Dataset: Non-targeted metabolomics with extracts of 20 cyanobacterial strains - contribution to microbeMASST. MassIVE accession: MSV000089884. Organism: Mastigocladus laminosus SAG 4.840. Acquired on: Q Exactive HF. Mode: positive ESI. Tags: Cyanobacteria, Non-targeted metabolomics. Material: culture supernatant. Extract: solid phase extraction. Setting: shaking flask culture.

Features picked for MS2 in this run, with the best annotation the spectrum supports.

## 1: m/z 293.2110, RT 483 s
95.0860	100	C7H11+
107.0860	81	C8H11+
81.0704	75	C6H9+
121.1014	69	C9H13+
109.1016	68	C8H13+
125.0964	67	C8H13O+
275.2008	67	C18H27O2+
293.2113	66	precursor
93.0706	62	C7H9+
133.1012	55	C10H13+
83.0861	54	C6H11+
85.0653	54	C5H9O+
119.0858	46	C9H11+
55.0549	45	C4H7+
97.0652	42	C6H9O+
67.0548	38	C5H7+
159.1166	37	C12H15+
139.1115	35	C9H15O+
Call: Ion formula C18H29O3+; adduct and structure open. Likely class: Fatty Acyls.

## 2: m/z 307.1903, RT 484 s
151.0755	100	C9H11O2+
207.1380	36	C13H19O2+
189.1275	22	C13H17O+
123.0806	12	C8H11O+
307.1892	9	precursor
81.0704	7	C6H9+
95.0861	7	C7H11+
109.1012	6	C8H13+
109.0650	6	C7H9O+
289.1790	6
69.0341	5	C4H5O+
55.0550	4	C4H7+
69.0706	4
83.0862	4
107.0858	3
145.1014	3
127.0759	3
97.1015	3
Call: Ion formula C18H27O4+; adduct and structure open.

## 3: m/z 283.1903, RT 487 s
69.0705	100	C5H9+
81.0704	94	C6H9+
268.9774	93
71.0498	91	C4H7O+
143.0705	74	C7H11O3+
95.0860	64	C7H11+
133.1012	42	C10H13+
67.0548	42	C5H7+
57.0706	38	C4H9+
97.0651	38	C6H9O+
161.0959	36
109.1015	34	C8H13+
135.1171	33	C10H15+
93.0704	33	C7H9+
85.0651	31	C5H9O+
121.1015	29	C9H13+
107.0859	28	C8H11+
83.0861	27	C6H11+
Call: Ion formula C16H27O4+; adduct and structure open.

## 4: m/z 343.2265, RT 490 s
179.1066	100	C11H15O2+
85.0653	31	C5H9O+
121.1013	22	C9H13+
229.1227	18	C15H17O2+
231.1379	16	C15H19O2+
149.0960	14	C10H13O+
343.2287	12	precursor
177.1273	11	C12H17O+
81.0703	11	C6H9+
119.0855	11	C9H11+
159.1162	10
93.0699	9	C7H9+
111.0807	9	C7H11O+
131.0854	9	C10H11+
133.1014	8	C10H13+
325.2163	8	C22H29O2+
71.0496	7	C4H7O+
105.0701	7	C8H9+
Call: Ion formula C22H31O3+; adduct and structure open.

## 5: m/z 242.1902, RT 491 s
242.1901	100	precursor
201.1637	67	C15H21+
145.1012	45	C11H13+
107.0859	34	C8H11+
95.0860	26	C7H11+
105.0702	22	C8H9+
159.1169	19	C12H15+
131.0856	19	C10H11+
119.0859	17	C9H11+
121.1016	14	C9H13+
109.1016	14	C8H13+
93.0704	14	C7H9+
81.0704	13	C6H9+
133.1011	7	C10H13+
173.1328	5	C13H17+
69.0706	4	C5H9+
135.1164	4	C10H15+
117.0701	4	C9H9+
Call: Ion formula C17H24N+; adduct and structure open.

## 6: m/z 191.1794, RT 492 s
191.1795	100	precursor
135.1169	98	C10H15+
107.0858	92	C8H11+
121.1014	89	C9H13+
135.0805	75
133.1013	61	C10H13+
95.0860	61	C7H11+
109.1014	57	C8H13+
173.1326	51
93.0703	47	C7H9+
69.0705	37	C5H9+
131.0856	33
149.1326	32	C11H17+
81.0705	32	C6H9+
83.0861	27	C6H11+
105.0703	22	C8H9+
97.1014	20	C7H13+
145.1012	20
Call: Ion formula C14H23+; adduct and structure open.

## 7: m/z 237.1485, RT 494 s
111.0080	100	C5H3O3+
69.0705	90	C5H9+
81.0704	45	C6H9+
95.0860	41	C7H11+
139.0392	40	C7H7O3+
237.1474	39	precursor
93.0703	36	C7H9+
67.0548	34	C5H7+
107.0860	32	C8H11+
109.1015	32	C8H13+
55.0549	28	C4H7+
135.1168	25	C10H15+
149.1330	24	C11H17+
121.1016	24	C9H13+
127.0393	23	C6H7O3+
195.1375	22	C12H19O2+
97.0650	21	C6H9O+
83.0859	20	C6H11+
Call: Ion formula C14H21O3+; adduct and structure open.
Structure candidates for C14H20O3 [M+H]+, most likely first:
  18% 4-hydroxy-6-(non-8-en-1-yl)-pyran-2-one, C=CCCCCCCCc1cc(O)cc(=O)o1
  82% something else

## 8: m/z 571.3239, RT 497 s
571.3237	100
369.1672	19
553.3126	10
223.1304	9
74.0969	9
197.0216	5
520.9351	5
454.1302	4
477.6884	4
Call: Not annotated.
